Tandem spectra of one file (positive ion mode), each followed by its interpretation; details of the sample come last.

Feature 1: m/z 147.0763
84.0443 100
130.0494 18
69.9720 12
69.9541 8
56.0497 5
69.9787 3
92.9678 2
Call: Best structure, with high confidence: Glutamine, NC(=O)CCC(N)C(=O)O (C5H10N2O3, [M+H]+). Likely class: Carboxylic acids and derivatives.
Fragment ions: 130.0494: C5H8NO3+ (NH3 lost) | 84.0443: C4H6NO+ (CH5NO2 lost) | 56.0497: C3H6N+ (C2H5NO3 lost)
Structure candidates for C5H10N2O3 [M+H]+, most likely first: Glutamine, NC(=O)CCC(N)C(=O)O 0.91 | not listed 0.09

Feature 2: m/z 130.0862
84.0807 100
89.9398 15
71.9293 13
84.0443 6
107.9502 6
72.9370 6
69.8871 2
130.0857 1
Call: C6H12NO2+; most likely C6H11NO2 as [M+H]+. No structure assigned. Likely class: Carboxylic acids and derivatives.
Fragment ions: 130.0857: C6H12NO2+ (precursor) | 84.0807: C5H10N+ (CH2O2 lost) | 84.0443: C4H6NO+ (C2H6O lost)
Structure candidates for C6H11NO2 [M+H]+, most likely first: Pipecolic acid, O=C(O)C1CCCCN1 0.48 | N-Methyl-L-proline, CN1CCCC1C(=O)O 0.04 | not listed 0.48

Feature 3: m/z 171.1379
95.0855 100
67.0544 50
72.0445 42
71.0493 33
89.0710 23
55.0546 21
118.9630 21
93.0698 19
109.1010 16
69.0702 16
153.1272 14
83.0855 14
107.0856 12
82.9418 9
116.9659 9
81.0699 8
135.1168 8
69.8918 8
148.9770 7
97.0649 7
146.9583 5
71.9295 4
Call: C10H19O2+; most likely C10H18O2 as [M+H]+. No structure assigned.
Fragment ions: 153.1272: C10H17O+ (H2O lost) | 135.1168: C10H15+ (2 H2O lost) | 109.1010: C8H13+ (C2H6O2 lost) | 107.0856: C8H11+ (C2H8O2 lost) | 97.0649: C6H9O+ (C4H10O lost) | 95.0855: C7H11+ (C3H8O2 lost) | 93.0698: C7H9+ (C3H10O2 lost) | 83.0855: C6H11+ (C4H8O2 lost) | 81.0699: C6H9+ (C4H10O2 lost) | 71.0493: C4H7O+ | 69.0702: C5H9+ | 67.0544: C5H7+ | 55.0546: C4H7+

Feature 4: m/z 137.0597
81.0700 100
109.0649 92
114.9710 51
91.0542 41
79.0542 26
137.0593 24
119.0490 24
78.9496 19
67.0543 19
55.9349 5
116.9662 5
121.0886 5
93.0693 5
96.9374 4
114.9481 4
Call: Composition C8H9O2+; not identified further.
Fragment ions: 137.0593: C8H9O2+ (precursor) | 119.0490: C8H7O+ (H2O lost) | 109.0649: C7H9O+ (CO lost) | 93.0693: C7H9+ (CO2 lost) | 91.0542: C7H7+ (CH2O2 lost) | 81.0700: C6H9+ (C2O2 lost) | 79.0542: C6H7+ (C2H2O2 lost) | 67.0543: C5H7+ (C3H2O2 lost)
Structure candidates for C8H8O2 [M+H]+, most likely first: Phenylacetic acid, O=C(O)Cc1ccccc1 0.13 | 5-[(E)-but-2-enylidene]furan-2-one, CC=CC=C1C=CC(=O)O1 0.03 | not listed 0.84

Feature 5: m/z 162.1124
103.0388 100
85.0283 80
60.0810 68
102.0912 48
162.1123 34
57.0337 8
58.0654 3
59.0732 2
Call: Composition C7H16NO3+; not identified further. Likely class: Organonitrogen compounds.
Fragment ions: 162.1123: C7H16NO3+ (precursor) | 103.0388: C4H7O3+ (C3H9N lost) | 102.0912: C5H12NO+ (C2H4O2 lost) | 85.0283: C4H5O2+ (C3H11NO lost) | 60.0810: C3H10N+ | 57.0337: C3H5O+

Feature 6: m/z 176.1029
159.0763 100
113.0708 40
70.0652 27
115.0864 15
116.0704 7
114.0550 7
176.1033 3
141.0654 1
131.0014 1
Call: Level 2: Citrulline | C6H13N3O3 | [M+H]+ | NC(=O)NCCCC(N)C(=O)O. Class: Organic acids and derivatives / Carboxylic acids and derivatives.
Fragment ions: 176.1033: C6H14N3O3+ (precursor) | 159.0763: C6H11N2O3+ (NH3 lost) | 141.0654: C6H9N2O2+ (H2O + NH3 lost) | 116.0704: C5H10NO2+ from *CCCC(N)C(=O)O | 115.0864: C5H11N2O+ (CH3NO2 lost) | 114.0550: C5H8NO2+ (CH6N2O lost) | 113.0708: C5H9N2O+ (CH5NO2 lost) | 70.0652: C4H8N+

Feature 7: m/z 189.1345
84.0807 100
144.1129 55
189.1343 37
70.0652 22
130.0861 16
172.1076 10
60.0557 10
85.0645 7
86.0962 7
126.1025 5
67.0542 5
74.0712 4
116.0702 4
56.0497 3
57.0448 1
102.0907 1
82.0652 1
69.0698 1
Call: [M+H]+, C7H16N4O2, N=C(N)NCCCCC(N)C(=O)O, Homoarginine [level 2]. Class: Organic acids and derivatives > Carboxylic acids and derivatives.
Fragment ions: 189.1343: C7H17N4O2+ (precursor) | 172.1076: C7H14N3O2+ (NH3 lost) | 144.1129: C6H14N3O+ (CH3NO lost) | 130.0861: C6H12NO2+ from *CCCCC(N)C(=O)O | 126.1025: C6H12N3+ (CH5NO2 lost) | 86.0962: C5H12N+ | 85.0645: C5H9O+ | 84.0807: C5H10N+ | 69.0698: C5H9+ | 67.0542: C5H7+ | 56.0497: C3H6N+

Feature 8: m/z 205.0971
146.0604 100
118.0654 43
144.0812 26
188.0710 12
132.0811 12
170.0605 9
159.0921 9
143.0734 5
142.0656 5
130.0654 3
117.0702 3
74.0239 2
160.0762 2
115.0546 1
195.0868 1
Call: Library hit: Tryptophan; C11H12N2O2; [M+H]+; c1cccc2[nH]cc(CC(N)C(=O)O)c12. Compound class: Organoheterocyclic compounds / Indoles and derivatives.
Fragment ions: 188.0710: C11H10NO2+ (NH3 lost) | 170.0605: C11H8NO+ (H2O + NH3 lost) | 160.0762: C10H10NO+ (CH3NO lost) | 159.0921: C10H11N2+ tryptophan immonium | 146.0604: C9H8NO+ (C2H5NO lost) | 144.0812: C10H10N+ (CH3NO2 lost) | 142.0656: C10H8N+ (CH5NO2 lost) | 132.0811: C9H10N+ from *Cc1c[nH]c2ccccc12 | 130.0654: C9H8N+ indolylmethyl (quinolinium) | 118.0654: C8H8N+ from *c1c[nH]c2ccccc12 | 117.0702: C9H9+ (C2H4N2O2 lost) | 115.0546: C9H7+ (C2H6N2O2 lost) | 74.0239: C2H4NO2+

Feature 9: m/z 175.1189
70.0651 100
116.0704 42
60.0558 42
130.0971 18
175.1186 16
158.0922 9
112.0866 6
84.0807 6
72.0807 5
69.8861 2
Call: [M+H]+, C6H14N4O2, NC(CCCNC(=N)N)C(=O)O, Arginine [level 2]. Compound class: Organic acids and derivatives / Carboxylic acids and derivatives.
Fragment ions: 175.1186: C6H15N4O2+ (precursor) | 158.0922: C6H12N3O2+ (NH3 lost) | 130.0971: C5H12N3O+ (CH3NO lost) | 116.0704: C5H10NO2+ from *CCCC(N)C(=O)O | 112.0866: C5H10N3+ (CH5NO2 lost) | 72.0807: C4H10N+ | 70.0651: C4H8N+

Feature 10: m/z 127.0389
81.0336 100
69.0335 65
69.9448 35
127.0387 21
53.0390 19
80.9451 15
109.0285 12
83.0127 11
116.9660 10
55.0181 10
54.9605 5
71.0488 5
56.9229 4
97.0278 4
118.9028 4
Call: Composition C6H7O3+; not identified further.
Fragment ions: 127.0387: C6H7O3+ (precursor) | 109.0285: C6H5O2+ (H2O lost) | 83.0127: C4H3O2+ (C2H4O lost) | 81.0336: C5H5O+ (CH2O2 lost) | 71.0488: C4H7O+ (C2O2 lost) | 69.0335: C4H5O+ (C2H2O2 lost) | 55.0181: C3H3O+ (C3H4O2 lost) | 53.0390: C4H5+ (C2H2O3 lost)

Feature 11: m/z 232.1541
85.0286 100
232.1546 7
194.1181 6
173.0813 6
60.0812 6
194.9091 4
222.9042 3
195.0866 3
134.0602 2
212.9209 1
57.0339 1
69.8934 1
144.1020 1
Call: CAR 4:0, C11H21NO4, [M+H]+; acylcarnitine by its class-specific fragments. Branching and the place of the chain on the backbone are not determined.
Fragment ions: 232.1546: C11H22NO4+ (precursor) | 173.0813: C8H13O4+ (C3H9N lost) | 85.0286: C4H5O2+ | 60.0812: C3H10N+

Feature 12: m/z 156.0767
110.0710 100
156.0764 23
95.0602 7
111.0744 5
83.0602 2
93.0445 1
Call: Best structure, with high confidence: histidine, NC(Cc1c[nH]cn1)C(=O)O (C6H9N3O2, [M+H]+). Likely class: Carboxylic acids and derivatives.
Fragment ions: 156.0764: C6H10N3O2+ (precursor) | 110.0710: C5H8N3+ histidine immonium | 95.0602: C5H7N2+ (CH3NO2 lost)
Structure candidates for C6H9N3O2 [M+H]+, most likely first: histidine, NC(Cc1c[nH]cn1)C(=O)O 0.91 | not listed 0.09

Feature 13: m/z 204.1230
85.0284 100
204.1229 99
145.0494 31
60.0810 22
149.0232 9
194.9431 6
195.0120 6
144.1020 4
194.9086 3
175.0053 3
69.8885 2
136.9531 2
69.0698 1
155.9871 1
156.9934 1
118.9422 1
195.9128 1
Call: Composition C9H18NO4+; not identified further. Likely class: Carboxylic acids and derivatives.
Fragment ions: 204.1229: C9H18NO4+ (precursor) | 145.0494: C6H9O4+ (C3H9N lost) | 85.0284: C4H5O2+ | 60.0810: C3H10N+

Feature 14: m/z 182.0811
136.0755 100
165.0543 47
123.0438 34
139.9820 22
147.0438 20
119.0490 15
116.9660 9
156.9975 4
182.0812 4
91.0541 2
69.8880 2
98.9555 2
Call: Neutral formula C9H11NO3 ([M+H]+); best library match Tyrosine, SMILES NC(Cc1ccc(O)cc1)C(=O)O. Compound class: Carboxylic acids and derivatives.
Fragment ions: 182.0812: C9H12NO3+ (precursor) | 165.0543: C9H9O3+ (NH3 lost) | 147.0438: C9H7O2+ (H2O + NH3 lost) | 136.0755: C8H10NO+ (CH2O2 lost) | 123.0438: C7H7O2+ (C2H5NO lost) | 119.0490: C8H7O+ (CH5NO2 lost) | 91.0541: C7H7+ (C2H5NO3 lost)

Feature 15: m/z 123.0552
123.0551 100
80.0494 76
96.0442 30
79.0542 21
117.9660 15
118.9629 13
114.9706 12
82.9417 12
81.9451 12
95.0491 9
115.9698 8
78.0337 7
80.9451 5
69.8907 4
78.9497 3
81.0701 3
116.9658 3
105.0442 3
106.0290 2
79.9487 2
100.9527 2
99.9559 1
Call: C6H7N2O+; most likely C6H6N2O as [M+H]+. No structure assigned. Likely class: Pyridines and derivatives.
Fragment ions: 123.0551: C6H7N2O+ (precursor) | 96.0442: C5H6NO+ (HCN lost) | 80.0494: C5H6N+ (HNCO lost) | 78.0337: C5H4N+ (CH3NO lost)
Structure candidates for C6H6N2O [M+H]+, most likely first: Nicotinamide, NC(=O)c1cccnc1 0.30 | Isonicotinamide, NC(=O)c1ccncc1 0.16 | not listed 0.54

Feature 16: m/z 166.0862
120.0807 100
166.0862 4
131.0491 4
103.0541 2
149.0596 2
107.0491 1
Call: Putatively Phenylalanine (C9H11NO2, [M+H]+): NC(Cc1ccccc1)C(=O)O. (Organic acids and derivatives / Carboxylic acids and derivatives).
Fragment ions: 166.0862: C9H12NO2+ (precursor) | 149.0596: C9H9O2+ (NH3 lost) | 131.0491: C9H7O+ (H2O + NH3 lost) | 120.0807: C8H10N+ (CH2O2 lost) | 107.0491: C7H7O+ (C2H5NO lost) | 103.0541: C8H7+ (CH5NO2 lost)

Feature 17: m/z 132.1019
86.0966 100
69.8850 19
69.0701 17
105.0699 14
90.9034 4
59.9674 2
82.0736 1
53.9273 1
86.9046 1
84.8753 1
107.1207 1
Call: C6H14NO2+; most likely C6H13NO2 as [M+H]+. No structure assigned. Likely class: Carboxylic acids and derivatives.
Fragment ions: 86.0966: C5H12N+ (CH2O2 lost) | 69.0701: C5H9+ (CH5NO2 lost)
Structure candidates for C6H13NO2 [M+H]+, most likely first: Leucine, CC(C)CC(N)C(=O)O 0.33 | Isoleucine, CCC(C)C(N)C(=O)O 0.15 | Norleucine, CCCCC(N)C(=O)O 0.08 | not listed 0.44

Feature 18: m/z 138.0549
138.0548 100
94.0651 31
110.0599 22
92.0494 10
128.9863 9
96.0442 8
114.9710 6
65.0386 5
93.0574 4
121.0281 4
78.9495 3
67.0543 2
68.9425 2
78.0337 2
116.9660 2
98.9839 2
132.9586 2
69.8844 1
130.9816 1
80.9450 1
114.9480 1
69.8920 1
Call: Composition C7H8NO2+; not identified further. Likely class: Pyridines and derivatives.
Fragment ions: 138.0548: C7H8NO2+ (precursor) | 121.0281: C7H5O2+ (NH3 lost) | 110.0599: C6H8NO+ (CO lost) | 96.0442: C5H6NO+ (C2H2O lost) | 94.0651: C6H8N+ (CO2 lost) | 93.0574: C6H7N+• | 92.0494: C6H6N+ (CH2O2 lost) | 78.0337: C5H4N+ (C2H4O2 lost) | 67.0543: C5H7+ (C2HNO2 lost) | 65.0386: C5H5+ (C2H3NO2 lost)

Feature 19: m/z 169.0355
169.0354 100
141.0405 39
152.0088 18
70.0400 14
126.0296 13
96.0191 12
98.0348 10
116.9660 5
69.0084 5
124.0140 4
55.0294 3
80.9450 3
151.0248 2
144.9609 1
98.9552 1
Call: [M+H]+ of Uric acid (C5H4N4O3); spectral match. O=c1[nH]c(=O)c2[nH]c(=O)[nH]c2[nH]1. Belongs to Imidazopyrimidines.
Fragment ions: 169.0354: C5H5N4O3+ (precursor) | 151.0248: C5H3N4O2+ (H2O lost) | 141.0405: C4H5N4O2+ (CO lost) | 126.0296: C4H4N3O2+ (HNCO lost) | 124.0140: C4H2N3O2+ (CH3NO lost) | 98.0348: C3H4N3O+ (C2HNO2 lost) | 96.0191: C3H2N3O+ (C2H3NO2 lost) | 69.0084: C2HN2O+ | 55.0294: C2H3N2+

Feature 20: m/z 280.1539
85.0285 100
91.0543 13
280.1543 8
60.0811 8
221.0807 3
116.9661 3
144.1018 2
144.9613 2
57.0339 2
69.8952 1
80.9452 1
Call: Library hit: Phenylacetyl-carnitine; C15H22NO4; [M]+; C[N+](C)(C)CC(CC(=O)O)OC(=O)Cc1ccccc1.
Fragment ions: 280.1543: C15H22NO4+ (precursor) | 221.0807: C12H13O4+ from *CC(CC(=O)O)OC(=O)Cc1ccccc1 | 144.1018: C7H14NO2+ | 91.0543: C7H7+ benzyl/tropylium | 85.0285: C4H5O2+ acylcarnitine marker | 60.0811: C3H10N+ protonated trimethylamine

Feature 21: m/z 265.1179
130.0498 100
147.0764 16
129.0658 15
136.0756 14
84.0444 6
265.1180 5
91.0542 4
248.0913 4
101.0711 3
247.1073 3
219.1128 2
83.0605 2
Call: [M+H]+ of Phenylacetylglutamine (C13H16N2O4); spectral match. NC(=O)CCC(NC(=O)Cc1ccccc1)C(=O)O. (Carboxylic acids and derivatives).
Fragment ions: 265.1180: C13H17N2O4+ (precursor) | 248.0913: C13H14NO4+ (NH3 lost) | 247.1073: C13H15N2O3+ (H2O lost) | 219.1128: C12H15N2O2+ (CH2O2 lost) | 147.0764: C5H11N2O3+ from *NC(CCC(N)=O)C(=O)O | 136.0756: C8H10NO+ from *NC(=O)Cc1ccccc1 | 130.0498: C5H8NO3+ from *C(CCC(N)=O)C(=O)O | 129.0658: C5H9N2O2+ | 101.0711: C4H9N2O+ | 91.0542: C7H7+ benzyl/tropylium | 84.0444: C4H6NO+ | 83.0605: C4H7N2+

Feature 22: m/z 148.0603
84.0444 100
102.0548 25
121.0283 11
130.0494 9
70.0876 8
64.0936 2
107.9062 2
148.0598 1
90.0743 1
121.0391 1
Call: Best structure, with high confidence: glutamic acid, NC(CCC(=O)O)C(=O)O (C5H9NO4, [M+H]+). Likely class: Carboxylic acids and derivatives.
Fragment ions: 148.0598: C5H10NO4+ (precursor) | 130.0494: C5H8NO3+ (H2O lost) | 102.0548: C4H8NO2+ (CH2O2 lost) | 84.0444: C4H6NO+ (CH2O2 + H2O lost)
Structure candidates for C5H9NO4 [M+H]+, most likely first: glutamic acid, NC(CCC(=O)O)C(=O)O 0.91 | not listed 0.09

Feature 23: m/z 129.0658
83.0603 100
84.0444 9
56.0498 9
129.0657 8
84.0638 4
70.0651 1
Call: Composition C5H9N2O2+; not identified further. Likely class: Carboxylic acids and derivatives.
Fragment ions: 129.0657: C5H9N2O2+ (precursor) | 84.0444: C4H6NO+ (CH3NO lost) | 83.0603: C4H7N2+ (CH2O2 lost) | 56.0498: C3H6N+ (C2H3NO2 lost)
Structure candidates, most likely first: Glutamine, NC(=O)CCC(N)C(=O)O as [M+H-H2O]+ 0.30 | 2-Amino-4-cyanobutanoic acid, N#CCCC(N)C(=O)O as [M+H]+ 0.17 | 5-amino-3,4-dihydro-2H-pyrrole-2-carboxylic acid, NC1=NC(C(=O)O)CC1 as [M+H]+ 0.06 | not listed 0.47

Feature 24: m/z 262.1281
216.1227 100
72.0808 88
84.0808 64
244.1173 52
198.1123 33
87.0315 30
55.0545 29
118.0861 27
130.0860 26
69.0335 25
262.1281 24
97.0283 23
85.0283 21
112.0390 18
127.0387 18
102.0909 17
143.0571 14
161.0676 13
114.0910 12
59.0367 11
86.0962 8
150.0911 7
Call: Composition C11H20NO6+; not identified further. Likely class: Carboxylic acids and derivatives.
Fragment ions: 262.1281: C11H20NO6+ (precursor) | 244.1173: C11H18NO5+ (H2O lost) | 216.1227: C10H18NO4+ (CH2O2 lost) | 198.1123: C10H16NO3+ (CH2O2 + H2O lost) | 150.0911: C9H12NO+ | 130.0860: C6H12NO2+ | 127.0387: C6H7O3+ | 118.0861: C5H12NO2+ | 114.0910: C6H12NO+ | 112.0390: C5H6NO2+ | 102.0909: C5H12NO+ | 97.0283: C5H5O2+ | 86.0962: C5H12N+ | 85.0283: C4H5O2+ | 84.0808: C5H10N+ | 72.0808: C4H10N+ | 69.0335: C4H5O+ | 55.0545: C4H7+
Structure candidates for C11H21NO7 [M+H-H2O]+, most likely first: N-(1-Deoxy-1-fructosyl)valine, CC(C)C(NCC1(O)OC(CO)C(O)C1O)C(=O)O 0.15 | CC(C)C(NCC(=O)C(O)C(O)C(O)CO)C(=O)O 0.10 | N-(1-deoxy-fructopyranos-1-yl)-valine betaine, CC(C)C(NCC1(O)OCC(O)C(O)C1O)C(=O)O 0.04 | not listed 0.71

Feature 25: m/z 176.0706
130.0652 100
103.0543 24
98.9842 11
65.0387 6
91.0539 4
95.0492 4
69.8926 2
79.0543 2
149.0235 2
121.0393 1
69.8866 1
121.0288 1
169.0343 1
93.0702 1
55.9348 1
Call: C10H10NO2+; most likely C10H9NO2 as [M+H]+. No structure assigned.
Fragment ions: 130.0652: C9H8N+ (CH2O2 lost) | 103.0543: C8H7+ (C2H3NO2 lost) | 65.0387: C5H5+
Structure candidates for C10H9NO2 [M+H]+, most likely first: Indole-3-acetic acid, O=C(O)Cc1c[nH]c2ccccc12 0.23 | 3,4-dihydroisoquinoline-1-carboxylic acid, O=C(O)C1=NCCc2ccccc21 0.04 | not listed 0.73
